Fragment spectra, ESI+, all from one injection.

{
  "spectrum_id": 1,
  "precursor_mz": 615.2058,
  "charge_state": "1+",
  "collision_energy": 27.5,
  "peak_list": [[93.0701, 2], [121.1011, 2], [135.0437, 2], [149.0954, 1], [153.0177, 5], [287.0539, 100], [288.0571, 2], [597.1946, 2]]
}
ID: Composition C31H35O13+; not identified further. Likely class: Flavonoids.
Peaks: 287.0539 = C15H11O6+; 153.0177 = C7H5O4+

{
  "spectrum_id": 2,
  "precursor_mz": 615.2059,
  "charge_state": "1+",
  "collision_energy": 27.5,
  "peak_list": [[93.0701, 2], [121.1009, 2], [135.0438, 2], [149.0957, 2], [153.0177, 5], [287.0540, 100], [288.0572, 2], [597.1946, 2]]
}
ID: Composition C31H35O13+; not identified further. Likely class: Flavonoids.
Peaks: 287.0540 = C15H11O6+; 153.0177 = C7H5O4+

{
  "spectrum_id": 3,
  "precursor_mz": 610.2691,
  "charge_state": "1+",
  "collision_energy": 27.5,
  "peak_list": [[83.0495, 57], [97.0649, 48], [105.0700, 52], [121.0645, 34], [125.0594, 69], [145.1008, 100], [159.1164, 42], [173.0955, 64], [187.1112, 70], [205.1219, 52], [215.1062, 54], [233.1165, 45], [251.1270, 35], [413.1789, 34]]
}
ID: Ion C26H44NO15+, likely [M+NH4]+ of C26H40O15; structure open.
Peaks: 413.1789 = C20H29O9+; 251.1270 = C14H19O4+; 233.1165 = C14H17O3+; 215.1062 = C14H15O2+; 205.1219 = C13H17O2+; 187.1112 = C13H15O+; 173.0955 = C12H13O+; 159.1164 = C12H15+; 145.1008 = C11H13+; 125.0594 = C7H9O2+; 121.0645 = C8H9O+; 105.0700 = C8H9+; 97.0649 = C6H9O+; 83.0495 = C5H7O+

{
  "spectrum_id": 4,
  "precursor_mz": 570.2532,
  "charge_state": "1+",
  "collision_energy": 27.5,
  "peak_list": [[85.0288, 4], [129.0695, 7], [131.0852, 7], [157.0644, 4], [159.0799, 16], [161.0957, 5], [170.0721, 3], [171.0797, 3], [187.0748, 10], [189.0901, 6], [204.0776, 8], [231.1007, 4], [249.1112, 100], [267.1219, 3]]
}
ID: Ion C27H40NO12+, likely [M+NH4]+ of C27H36O12; structure open. Likely class: Lignan glycosides.
Peaks: 249.1112 = C14H17O4+; 189.0901 = C12H13O2+; 187.0748 = C12H11O2+; 161.0957 = C11H13O+; 159.0799 = C11H11O+; 157.0644 = C11H9O+; 131.0852 = C10H11+; 129.0695 = C10H9+
Ranked candidates for C27H36O12 [M+NH4]+: Lyoniside, COc1cc(C2c3c(cc(OC)c(O)c3OC)CC(CO)C2COC2OCC(O)C(O)C2O)cc(OC)c1O, p=0.23; COc1cc(C2c3c(cc(OC)c(O)c3OC)CC(COC3OCC(O)C(O)C3O)C2CO)cc(OC)c1O (in silico), p=0.06; none of these, p=0.71

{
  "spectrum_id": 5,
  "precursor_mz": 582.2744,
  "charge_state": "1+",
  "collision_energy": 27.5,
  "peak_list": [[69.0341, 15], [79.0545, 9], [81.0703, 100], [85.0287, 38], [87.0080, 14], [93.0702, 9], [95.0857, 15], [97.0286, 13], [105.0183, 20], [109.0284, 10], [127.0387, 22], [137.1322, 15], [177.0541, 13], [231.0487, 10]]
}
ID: Ion C25H44NO14+, likely [M+NH4]+ of C25H40O14; structure open.
Peaks: 231.0487 = C9H11O7+; 177.0541 = C10H9O3+; 137.1322 = C10H17+; 127.0387 = C6H7O3+; 109.0284 = C6H5O2+; 105.0183 = C3H5O4+; 97.0286 = C5H5O2+; 95.0857 = C7H11+; 93.0702 = C7H9+; 87.0080 = C3H3O3+; 85.0287 = C4H5O2+; 81.0703 = C6H9+; 79.0545 = C6H7+; 69.0341 = C4H5O+

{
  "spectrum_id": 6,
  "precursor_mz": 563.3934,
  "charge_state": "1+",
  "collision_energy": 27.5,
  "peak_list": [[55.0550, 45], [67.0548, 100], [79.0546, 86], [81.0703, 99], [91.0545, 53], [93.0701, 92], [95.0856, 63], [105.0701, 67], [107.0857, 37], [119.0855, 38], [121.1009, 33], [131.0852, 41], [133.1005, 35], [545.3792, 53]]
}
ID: Composition C33H55O7+; not identified further.
Peaks: 133.1005 = C10H13+; 131.0852 = C10H11+; 121.1009 = C9H13+; 119.0855 = C9H11+; 107.0857 = C8H11+; 105.0701 = C8H9+; 95.0856 = C7H11+; 93.0701 = C7H9+; 91.0545 = C7H7+; 81.0703 = C6H9+; 79.0546 = C6H7+; 67.0548 = C5H7+; 55.0550 = C4H7+

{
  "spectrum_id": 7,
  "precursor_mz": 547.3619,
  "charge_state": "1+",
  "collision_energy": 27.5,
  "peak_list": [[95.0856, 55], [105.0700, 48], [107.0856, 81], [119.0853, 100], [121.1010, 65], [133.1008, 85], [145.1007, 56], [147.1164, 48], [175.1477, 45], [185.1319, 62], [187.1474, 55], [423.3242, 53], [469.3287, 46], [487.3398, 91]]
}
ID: Composition C32H51O7+; not identified further.
Peaks: 487.3398 = C30H47O5+ (loss of C2H4O2); 423.3242 = C29H43O2+; 187.1474 = C14H19+; 185.1319 = C14H17+; 175.1477 = C13H19+; 147.1164 = C11H15+; 145.1007 = C11H13+; 133.1008 = C10H13+; 121.1010 = C9H13+; 119.0853 = C9H11+; 107.0856 = C8H11+; 105.0700 = C8H9+; 95.0856 = C7H11+

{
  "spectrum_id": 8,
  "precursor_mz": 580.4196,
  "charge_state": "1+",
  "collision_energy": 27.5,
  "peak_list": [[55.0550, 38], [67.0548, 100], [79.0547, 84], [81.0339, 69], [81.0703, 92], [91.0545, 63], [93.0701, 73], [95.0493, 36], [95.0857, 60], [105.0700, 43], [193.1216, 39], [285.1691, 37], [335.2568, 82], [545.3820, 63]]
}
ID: Ion C33H58NO7+, likely [M+NH4]+ of C33H54O7; structure open.
Peaks: 545.3820 = C33H53O6+ (loss of H2O + NH3); 335.2568 = C21H35O3+; 285.1691 = C15H25O5+; 193.1216 = C12H17O2+; 105.0700 = C8H9+; 95.0857 = C7H11+; 95.0493 = C6H7O+; 93.0701 = C7H9+; 91.0545 = C7H7+; 81.0703 = C6H9+; 81.0339 = C5H5O+; 79.0547 = C6H7+; 67.0548 = C5H7+; 55.0550 = C4H7+

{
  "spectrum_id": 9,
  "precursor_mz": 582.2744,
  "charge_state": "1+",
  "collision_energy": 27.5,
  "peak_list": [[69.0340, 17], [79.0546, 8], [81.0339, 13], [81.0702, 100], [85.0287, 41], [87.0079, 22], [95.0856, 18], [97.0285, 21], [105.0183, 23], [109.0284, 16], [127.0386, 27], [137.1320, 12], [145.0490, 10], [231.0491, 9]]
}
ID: Ion C25H44NO14+, likely [M+NH4]+ of C25H40O14; structure open.
Peaks: 231.0491 = C9H11O7+; 145.0490 = C6H9O4+; 137.1320 = C10H17+; 127.0386 = C6H7O3+; 109.0284 = C6H5O2+; 105.0183 = C3H5O4+; 97.0285 = C5H5O2+; 95.0856 = C7H11+; 87.0079 = C3H3O3+; 85.0287 = C4H5O2+; 81.0702 = C6H9+; 81.0339 = C5H5O+; 79.0546 = C6H7+; 69.0340 = C4H5O+

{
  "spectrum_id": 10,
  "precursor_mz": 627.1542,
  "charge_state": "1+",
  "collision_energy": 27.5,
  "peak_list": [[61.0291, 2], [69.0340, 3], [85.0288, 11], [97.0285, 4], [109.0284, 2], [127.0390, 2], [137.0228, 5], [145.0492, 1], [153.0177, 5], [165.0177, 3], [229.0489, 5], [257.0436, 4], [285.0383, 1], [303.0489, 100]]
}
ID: [M+H]+ of C27H30O17: Quercetin 3-O-sophoroside, O=c1c(OC2OC(CO)C(O)C(O)C2OC2OC(CO)C(O)C(O)C2O)c(-c2ccc(O)c(O)c2)oc2cc(O)cc(O)c12, or an isomer much like it. Likely class: Flavonoids.
Peaks: 303.0489 = C15H11O7+; 229.0489 = C13H9O4+; 153.0177 = C7H5O4+; 137.0228 = C7H5O3+; 85.0288 = C4H5O2+
Ranked candidates for C27H30O17 [M+H]+: q-Gal-glu, O=c1c(OC2OC(CO)C(O)C(O)C2O)c(-c2ccc(O)c(O)c2)oc2cc(OC3OC(CO)C(O)C(O)C3O)cc(O)c12, p=0.24; Quercetin 3-gentiobioside, O=c1c(OC2OC(COC3OC(CO)C(O)C(O)C3O)C(O)C(O)C2O)c(-c2ccc(O)c(O)c2)oc2cc(O)cc(O)c12, p=0.07; Quercetin 3-O-sophoroside, O=c1c(OC2OC(CO)C(O)C(O)C2OC2OC(CO)C(O)C(O)C2O)c(-c2ccc(O)c(O)c2)oc2cc(O)cc(O)c12, p=0.07; Quercetin-3,4'-O-di-beta-glucoside, O=c1c(OC2OC(CO)C(O)C(O)C2O)c(-c2ccc(OC3OC(CO)C(O)C(O)C3O)c(O)c2)oc2cc(O)cc(O)c12, p=0.04; Quercetin 3-beta-laminaribioside, O=c1c(OC2OC(CO)C(O)C(OC3OC(CO)C(O)C(O)C3O)C2O)c(-c2ccc(O)c(O)c2)oc2cc(O)cc(O)c12, p=0.04; none of these, p=0.54

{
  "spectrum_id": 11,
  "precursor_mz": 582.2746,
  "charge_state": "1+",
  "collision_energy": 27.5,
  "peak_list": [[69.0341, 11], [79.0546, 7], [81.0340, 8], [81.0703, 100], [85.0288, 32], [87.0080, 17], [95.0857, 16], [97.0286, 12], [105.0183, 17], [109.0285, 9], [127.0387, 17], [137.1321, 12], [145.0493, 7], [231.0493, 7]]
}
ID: Ion C25H44NO14+, likely [M+NH4]+ of C25H40O14; structure open.
Peaks: 231.0493 = C9H11O7+; 145.0493 = C6H9O4+; 137.1321 = C10H17+; 127.0387 = C6H7O3+; 109.0285 = C6H5O2+; 105.0183 = C3H5O4+; 97.0286 = C5H5O2+; 95.0857 = C7H11+; 87.0080 = C3H3O3+; 85.0288 = C4H5O2+; 81.0703 = C6H9+; 81.0340 = C5H5O+; 79.0546 = C6H7+; 69.0341 = C4H5O+

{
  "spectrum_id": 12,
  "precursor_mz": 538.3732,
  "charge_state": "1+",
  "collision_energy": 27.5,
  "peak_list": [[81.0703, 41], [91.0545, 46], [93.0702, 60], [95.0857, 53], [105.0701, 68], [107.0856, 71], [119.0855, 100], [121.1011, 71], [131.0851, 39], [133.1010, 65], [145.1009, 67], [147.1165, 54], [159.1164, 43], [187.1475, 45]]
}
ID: Ion C30H52NO7+, likely [M+NH4]+ of C30H48O7; structure open.
Peaks: 187.1475 = C14H19+; 159.1164 = C12H15+; 147.1165 = C11H15+; 145.1009 = C11H13+; 133.1010 = C10H13+; 131.0851 = C10H11+; 121.1011 = C9H13+; 119.0855 = C9H11+; 107.0856 = C8H11+; 105.0701 = C8H9+; 95.0857 = C7H11+; 93.0702 = C7H9+; 91.0545 = C7H7+; 81.0703 = C6H9+

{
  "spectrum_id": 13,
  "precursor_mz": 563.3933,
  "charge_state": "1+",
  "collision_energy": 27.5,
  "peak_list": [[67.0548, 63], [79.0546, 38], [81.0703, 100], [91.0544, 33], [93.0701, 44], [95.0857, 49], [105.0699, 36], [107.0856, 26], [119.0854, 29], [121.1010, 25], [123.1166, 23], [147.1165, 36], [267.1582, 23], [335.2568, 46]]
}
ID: Composition C33H55O7+; not identified further.
Peaks: 335.2568 = C21H35O3+; 267.1582 = C15H23O4+; 147.1165 = C11H15+; 123.1166 = C9H15+; 121.1010 = C9H13+; 119.0854 = C9H11+; 107.0856 = C8H11+; 105.0699 = C8H9+; 95.0857 = C7H11+; 93.0701 = C7H9+; 91.0544 = C7H7+; 81.0703 = C6H9+; 79.0546 = C6H7+; 67.0548 = C5H7+

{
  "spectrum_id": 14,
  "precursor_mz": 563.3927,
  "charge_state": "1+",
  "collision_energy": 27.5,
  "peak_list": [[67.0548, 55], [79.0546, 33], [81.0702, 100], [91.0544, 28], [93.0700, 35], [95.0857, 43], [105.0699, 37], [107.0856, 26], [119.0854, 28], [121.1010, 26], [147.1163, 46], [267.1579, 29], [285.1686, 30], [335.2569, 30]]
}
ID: Composition C33H55O7+; not identified further.
Peaks: 335.2569 = C21H35O3+; 285.1686 = C15H25O5+; 267.1579 = C15H23O4+; 147.1163 = C11H15+; 121.1010 = C9H13+; 119.0854 = C9H11+; 107.0856 = C8H11+; 105.0699 = C8H9+; 95.0857 = C7H11+; 93.0700 = C7H9+; 91.0544 = C7H7+; 81.0702 = C6H9+; 79.0546 = C6H7+; 67.0548 = C5H7+

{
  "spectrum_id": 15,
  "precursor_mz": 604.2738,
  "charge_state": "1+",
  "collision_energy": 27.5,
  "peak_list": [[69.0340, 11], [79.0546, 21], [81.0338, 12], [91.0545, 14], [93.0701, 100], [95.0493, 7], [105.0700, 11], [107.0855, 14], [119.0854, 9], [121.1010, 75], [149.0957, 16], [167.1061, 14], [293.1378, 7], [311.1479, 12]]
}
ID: Ion C31H42NO11+, likely [M+NH4]+ of C31H38O11; structure open.
Peaks: 311.1479 = C16H23O6+; 293.1378 = C16H21O5+; 167.1061 = C10H15O2+; 149.0957 = C10H13O+; 121.1010 = C9H13+; 119.0854 = C9H11+; 107.0855 = C8H11+; 105.0700 = C8H9+; 95.0493 = C6H7O+; 93.0701 = C7H9+; 91.0545 = C7H7+; 81.0338 = C5H5O+; 79.0546 = C6H7+; 69.0340 = C4H5O+

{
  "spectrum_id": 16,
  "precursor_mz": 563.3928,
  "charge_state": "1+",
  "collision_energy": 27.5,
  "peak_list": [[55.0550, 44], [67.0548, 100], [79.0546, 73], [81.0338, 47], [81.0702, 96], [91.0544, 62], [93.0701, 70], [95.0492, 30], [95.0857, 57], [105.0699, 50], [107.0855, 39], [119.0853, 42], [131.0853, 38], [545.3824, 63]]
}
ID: Composition C33H55O7+; not identified further.
Peaks: 545.3824 = C33H53O6+ (loss of H2O); 131.0853 = C10H11+; 119.0853 = C9H11+; 107.0855 = C8H11+; 105.0699 = C8H9+; 95.0857 = C7H11+; 95.0492 = C6H7O+; 93.0701 = C7H9+; 91.0544 = C7H7+; 81.0702 = C6H9+; 81.0338 = C5H5O+; 79.0546 = C6H7+; 67.0548 = C5H7+; 55.0550 = C4H7+

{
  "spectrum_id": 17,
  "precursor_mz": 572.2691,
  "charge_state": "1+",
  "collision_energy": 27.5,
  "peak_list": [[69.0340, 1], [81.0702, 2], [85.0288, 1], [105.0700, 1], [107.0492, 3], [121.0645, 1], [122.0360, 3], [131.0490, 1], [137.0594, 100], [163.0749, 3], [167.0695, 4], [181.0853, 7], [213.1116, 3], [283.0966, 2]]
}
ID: Ion C27H42NO12+, likely [M+NH4]+ of C27H38O12; structure open. Likely class: Lignan glycosides.
Peaks: 181.0853 = C10H13O3+; 137.0594 = C8H9O2+
Ranked candidates for C27H38O12 [M+NH4]+: COc1cc(CC(CO)Oc2c(OC)cc(CCCO)cc2OC)ccc1OC1OC(CO)C(O)C(O)C1O (in silico), p=0.15; COc1cc(CC(COC2OC(CO)C(O)C(O)C2O)Oc2c(OC)cc(CCCO)cc2OC)ccc1O (in silico), p=0.03; none of these, p=0.82

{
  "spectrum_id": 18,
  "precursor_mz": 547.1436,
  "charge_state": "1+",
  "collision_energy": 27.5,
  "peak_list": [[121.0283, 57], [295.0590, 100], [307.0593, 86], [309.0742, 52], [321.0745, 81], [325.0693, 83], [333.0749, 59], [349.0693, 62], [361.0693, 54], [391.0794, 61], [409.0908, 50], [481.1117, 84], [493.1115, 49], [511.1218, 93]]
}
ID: Composition C26H27O13+; not identified further. Likely class: Flavonoids.
Peaks: 511.1218 = C26H23O11+ (loss of 2 H2O); 493.1115 = C26H21O10+ (loss of 3 H2O); 481.1117 = C25H21O10+ (loss of CH6O3); 409.0908 = C22H17O8+; 349.0693 = C20H13O6+; 333.0749 = C20H13O5+; 325.0693 = C18H13O6+; 321.0745 = C19H13O5+; 307.0593 = C18H11O5+; 295.0590 = C17H11O5+; 121.0283 = C7H5O2+
Ranked candidates for C26H28O14 [M+H-H2O]+: Schaftoside, O=c1cc(-c2ccc(O)cc2)oc2c(C3OCC(O)C(O)C3O)c(O)c(C3OC(CO)C(O)C(O)C3O)c(O)c12, p=0.15; Isoschaftoside, O=c1cc(-c2ccc(O)cc2)oc2c(C3OC(CO)C(O)C(O)C3O)c(O)c(C3OCC(O)C(O)C3O)c(O)c12, p=0.06; Apigenin 6-C-glucoside 8-C-arabinoside, O=c1cc(-c2ccc(O)cc2)oc2c(C3OC(CO)C(O)C3O)c(O)c(C3OC(CO)C(O)C(O)C3O)c(O)c12, p=0.04; none of these, p=0.75

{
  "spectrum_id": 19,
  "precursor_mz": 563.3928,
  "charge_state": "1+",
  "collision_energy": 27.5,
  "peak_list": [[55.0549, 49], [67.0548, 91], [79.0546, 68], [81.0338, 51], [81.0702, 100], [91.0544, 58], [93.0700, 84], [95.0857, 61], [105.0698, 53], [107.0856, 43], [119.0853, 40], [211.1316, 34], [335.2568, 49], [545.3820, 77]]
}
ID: Composition C33H55O7+; not identified further.
Peaks: 545.3820 = C33H53O6+ (loss of H2O); 335.2568 = C21H35O3+; 119.0853 = C9H11+; 107.0856 = C8H11+; 105.0698 = C8H9+; 95.0857 = C7H11+; 93.0700 = C7H9+; 91.0544 = C7H7+; 81.0702 = C6H9+; 81.0338 = C5H5O+; 79.0546 = C6H7+; 67.0548 = C5H7+; 55.0549 = C4H7+

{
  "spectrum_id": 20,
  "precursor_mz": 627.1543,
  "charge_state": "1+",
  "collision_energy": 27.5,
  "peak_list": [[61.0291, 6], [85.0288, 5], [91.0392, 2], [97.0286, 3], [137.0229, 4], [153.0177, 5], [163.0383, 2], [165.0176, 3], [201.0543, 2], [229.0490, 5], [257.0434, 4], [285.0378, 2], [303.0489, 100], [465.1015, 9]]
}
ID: [M+H]+ of C27H30O17: Quercetin 3-O-sophoroside, O=c1c(OC2OC(CO)C(O)C(O)C2OC2OC(CO)C(O)C(O)C2O)c(-c2ccc(O)c(O)c2)oc2cc(O)cc(O)c12, or an isomer much like it. Likely class: Flavonoids.
Peaks: 465.1015 = C21H21O12+; 303.0489 = C15H11O7+; 229.0490 = C13H9O4+; 153.0177 = C7H5O4+; 137.0229 = C7H5O3+; 85.0288 = C4H5O2+; 61.0291 = C2H5O2+
Ranked candidates for C27H30O17 [M+H]+: q-Gal-glu, O=c1c(OC2OC(CO)C(O)C(O)C2O)c(-c2ccc(O)c(O)c2)oc2cc(OC3OC(CO)C(O)C(O)C3O)cc(O)c12, p=0.24; Quercetin 3-gentiobioside, O=c1c(OC2OC(COC3OC(CO)C(O)C(O)C3O)C(O)C(O)C2O)c(-c2ccc(O)c(O)c2)oc2cc(O)cc(O)c12, p=0.07; Quercetin 3-O-sophoroside, O=c1c(OC2OC(CO)C(O)C(O)C2OC2OC(CO)C(O)C(O)C2O)c(-c2ccc(O)c(O)c2)oc2cc(O)cc(O)c12, p=0.07; Quercetin-3,4'-O-di-beta-glucoside, O=c1c(OC2OC(CO)C(O)C(O)C2O)c(-c2ccc(OC3OC(CO)C(O)C(O)C3O)c(O)c2)oc2cc(O)cc(O)c12, p=0.04; Quercetin 3-beta-laminaribioside, O=c1c(OC2OC(CO)C(O)C(OC3OC(CO)C(O)C(O)C3O)C2O)c(-c2ccc(O)c(O)c2)oc2cc(O)cc(O)c12, p=0.04; none of these, p=0.54

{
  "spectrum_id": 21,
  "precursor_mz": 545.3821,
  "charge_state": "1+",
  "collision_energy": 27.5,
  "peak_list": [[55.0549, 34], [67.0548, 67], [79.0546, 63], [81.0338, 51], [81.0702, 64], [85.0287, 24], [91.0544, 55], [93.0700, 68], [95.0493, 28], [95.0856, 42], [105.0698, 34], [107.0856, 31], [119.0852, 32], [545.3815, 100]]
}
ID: Composition C33H53O6+; not identified further.
Peaks: 545.3815 = C33H53O6+ precursor; 119.0852 = C9H11+; 107.0856 = C8H11+; 105.0698 = C8H9+; 95.0856 = C7H11+; 95.0493 = C6H7O+; 93.0700 = C7H9+; 91.0544 = C7H7+; 85.0287 = C4H5O2+; 81.0702 = C6H9+; 81.0338 = C5H5O+; 79.0546 = C6H7+; 67.0548 = C5H7+; 55.0549 = C4H7+

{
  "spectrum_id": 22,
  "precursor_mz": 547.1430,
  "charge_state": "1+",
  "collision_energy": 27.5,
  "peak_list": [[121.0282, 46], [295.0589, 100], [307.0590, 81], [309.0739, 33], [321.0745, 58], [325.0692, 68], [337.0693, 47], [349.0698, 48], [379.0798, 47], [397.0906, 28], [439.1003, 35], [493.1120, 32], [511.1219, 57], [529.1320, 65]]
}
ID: Composition C26H27O13+; not identified further. Likely class: Flavonoids.
Peaks: 529.1320 = C26H25O12+ (loss of H2O); 511.1219 = C26H23O11+ (loss of 2 H2O); 493.1120 = C26H21O10+ (loss of 3 H2O); 397.0906 = C21H17O8+; 379.0798 = C21H15O7+; 349.0698 = C20H13O6+; 337.0693 = C19H13O6+; 325.0692 = C18H13O6+; 321.0745 = C19H13O5+; 307.0590 = C18H11O5+; 295.0589 = C17H11O5+; 121.0282 = C7H5O2+
Ranked candidates for C26H28O14 [M+H-H2O]+: Schaftoside, O=c1cc(-c2ccc(O)cc2)oc2c(C3OCC(O)C(O)C3O)c(O)c(C3OC(CO)C(O)C(O)C3O)c(O)c12, p=0.15; Isoschaftoside, O=c1cc(-c2ccc(O)cc2)oc2c(C3OC(CO)C(O)C(O)C3O)c(O)c(C3OCC(O)C(O)C3O)c(O)c12, p=0.06; Apigenin 6-C-glucoside 8-C-arabinoside, O=c1cc(-c2ccc(O)cc2)oc2c(C3OC(CO)C(O)C3O)c(O)c(C3OC(CO)C(O)C(O)C3O)c(O)c12, p=0.04; none of these, p=0.75

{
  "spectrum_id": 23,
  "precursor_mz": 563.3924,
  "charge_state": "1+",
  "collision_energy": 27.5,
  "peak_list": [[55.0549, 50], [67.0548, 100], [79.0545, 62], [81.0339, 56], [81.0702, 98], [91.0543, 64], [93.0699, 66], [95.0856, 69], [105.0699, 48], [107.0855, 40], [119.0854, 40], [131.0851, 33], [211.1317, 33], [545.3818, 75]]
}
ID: Composition C33H55O7+; not identified further.
Peaks: 545.3818 = C33H53O6+ (loss of H2O); 211.1317 = C12H19O3+; 131.0851 = C10H11+; 119.0854 = C9H11+; 107.0855 = C8H11+; 105.0699 = C8H9+; 95.0856 = C7H11+; 93.0699 = C7H9+; 91.0543 = C7H7+; 81.0702 = C6H9+; 81.0339 = C5H5O+; 79.0545 = C6H7+; 67.0548 = C5H7+; 55.0549 = C4H7+

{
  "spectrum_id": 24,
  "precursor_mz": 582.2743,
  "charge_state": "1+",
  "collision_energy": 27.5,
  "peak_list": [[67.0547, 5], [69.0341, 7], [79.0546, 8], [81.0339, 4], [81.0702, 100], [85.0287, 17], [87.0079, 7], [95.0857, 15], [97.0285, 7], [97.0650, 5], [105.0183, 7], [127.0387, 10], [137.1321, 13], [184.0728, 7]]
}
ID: Ion C25H44NO14+, likely [M+NH4]+ of C25H40O14; structure open.
Peaks: 137.1321 = C10H17+; 127.0387 = C6H7O3+; 105.0183 = C3H5O4+; 97.0650 = C6H9O+; 97.0285 = C5H5O2+; 95.0857 = C7H11+; 87.0079 = C3H3O3+; 85.0287 = C4H5O2+; 81.0702 = C6H9+; 81.0339 = C5H5O+; 79.0546 = C6H7+; 69.0341 = C4H5O+; 67.0547 = C5H7+

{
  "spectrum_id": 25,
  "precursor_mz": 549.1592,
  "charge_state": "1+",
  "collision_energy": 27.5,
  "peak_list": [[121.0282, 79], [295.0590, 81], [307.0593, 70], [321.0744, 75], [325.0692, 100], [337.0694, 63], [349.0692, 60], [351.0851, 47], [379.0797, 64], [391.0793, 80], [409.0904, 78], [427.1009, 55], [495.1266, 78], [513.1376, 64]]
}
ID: Ion C26H29O13+, likely [M+H]+ of C26H28O13; structure open. Likely class: Flavonoids.
Peaks: 513.1376 = C26H25O11+ (loss of 2 H2O); 495.1266 = C26H23O10+ (loss of 3 H2O); 427.1009 = C22H19O9+; 351.0851 = C20H15O6+; 337.0694 = C19H13O6+; 325.0692 = C18H13O6+; 321.0744 = C19H13O5+; 307.0593 = C18H11O5+; 295.0590 = C17H11O5+; 121.0282 = C7H5O2+

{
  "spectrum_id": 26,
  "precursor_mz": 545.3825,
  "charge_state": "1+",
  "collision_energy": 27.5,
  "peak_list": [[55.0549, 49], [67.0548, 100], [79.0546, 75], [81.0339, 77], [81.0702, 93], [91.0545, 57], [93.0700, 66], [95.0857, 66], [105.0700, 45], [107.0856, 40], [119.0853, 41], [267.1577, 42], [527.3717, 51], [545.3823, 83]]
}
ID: Composition C33H53O6+; not identified further.
Peaks: 545.3823 = C33H53O6+ precursor; 527.3717 = C33H51O5+ (loss of H2O); 119.0853 = C9H11+; 107.0856 = C8H11+; 105.0700 = C8H9+; 95.0857 = C7H11+; 93.0700 = C7H9+; 91.0545 = C7H7+; 81.0702 = C6H9+; 81.0339 = C5H5O+; 79.0546 = C6H7+; 67.0548 = C5H7+; 55.0549 = C4H7+

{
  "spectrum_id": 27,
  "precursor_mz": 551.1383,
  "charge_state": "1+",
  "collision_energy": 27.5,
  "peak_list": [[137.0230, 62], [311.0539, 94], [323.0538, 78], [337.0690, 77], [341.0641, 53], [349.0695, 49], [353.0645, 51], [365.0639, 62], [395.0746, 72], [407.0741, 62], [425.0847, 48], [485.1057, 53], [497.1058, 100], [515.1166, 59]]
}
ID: Ion C25H27O14+, likely [M+H]+ of C25H26O14; structure open.
Peaks: 515.1166 = C25H23O12+ (loss of 2 H2O); 497.1058 = C25H21O11+ (loss of 3 H2O); 485.1057 = C24H21O11+ (loss of CH6O3); 425.0847 = C22H17O9+; 353.0645 = C19H13O7+; 341.0641 = C18H13O7+; 323.0538 = C18H11O6+; 311.0539 = C17H11O6+; 137.0230 = C7H5O3+
Ranked candidates for C25H26O14 [M+H]+: 6,8-Di-C-arabionopyranosylluteolin, O=c1cc(-c2ccc(O)c(O)c2)oc2c(C3OCC(O)C(O)C3O)c(O)c(C3OCC(O)C(O)C3O)c(O)c12, p=0.20; none of these, p=0.80

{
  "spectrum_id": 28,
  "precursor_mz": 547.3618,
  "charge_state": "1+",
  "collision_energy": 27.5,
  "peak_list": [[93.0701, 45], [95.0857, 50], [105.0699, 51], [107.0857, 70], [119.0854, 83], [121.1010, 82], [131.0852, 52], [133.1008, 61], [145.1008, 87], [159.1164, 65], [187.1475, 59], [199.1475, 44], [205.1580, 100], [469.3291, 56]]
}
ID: Composition C32H51O7+; not identified further.
Peaks: 469.3291 = C30H45O4+ (loss of C2H6O3); 205.1580 = C14H21O+; 199.1475 = C15H19+; 187.1475 = C14H19+; 159.1164 = C12H15+; 145.1008 = C11H13+; 133.1008 = C10H13+; 131.0852 = C10H11+; 121.1010 = C9H13+; 119.0854 = C9H11+; 107.0857 = C8H11+; 105.0699 = C8H9+; 95.0857 = C7H11+; 93.0701 = C7H9+

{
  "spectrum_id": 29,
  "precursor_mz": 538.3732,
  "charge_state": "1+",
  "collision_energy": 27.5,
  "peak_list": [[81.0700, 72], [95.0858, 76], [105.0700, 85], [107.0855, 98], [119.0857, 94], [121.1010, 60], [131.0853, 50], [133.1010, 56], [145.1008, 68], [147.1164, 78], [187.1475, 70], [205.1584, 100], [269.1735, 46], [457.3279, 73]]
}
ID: Ion C30H52NO7+, likely [M+NH4]+ of C30H48O7; structure open.
Peaks: 269.1735 = C15H25O4+; 205.1584 = C14H21O+; 187.1475 = C14H19+; 147.1164 = C11H15+; 145.1008 = C11H13+; 133.1010 = C10H13+; 131.0853 = C10H11+; 121.1010 = C9H13+; 119.0857 = C9H11+; 107.0855 = C8H11+; 105.0700 = C8H9+; 95.0858 = C7H11+; 81.0700 = C6H9+

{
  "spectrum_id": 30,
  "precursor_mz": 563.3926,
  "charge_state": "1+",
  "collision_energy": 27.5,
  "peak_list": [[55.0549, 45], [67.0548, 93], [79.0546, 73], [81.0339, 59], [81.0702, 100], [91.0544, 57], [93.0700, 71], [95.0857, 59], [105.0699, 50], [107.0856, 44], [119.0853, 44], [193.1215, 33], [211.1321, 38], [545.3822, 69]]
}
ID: Composition C33H55O7+; not identified further.
Peaks: 545.3822 = C33H53O6+ (loss of H2O); 211.1321 = C12H19O3+; 193.1215 = C12H17O2+; 119.0853 = C9H11+; 107.0856 = C8H11+; 105.0699 = C8H9+; 95.0857 = C7H11+; 93.0700 = C7H9+; 91.0544 = C7H7+; 81.0702 = C6H9+; 81.0339 = C5H5O+; 79.0546 = C6H7+; 67.0548 = C5H7+; 55.0549 = C4H7+

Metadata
Organism listed for the study: Nerium oleander
Mass spectrometer: Q Exactive
Project: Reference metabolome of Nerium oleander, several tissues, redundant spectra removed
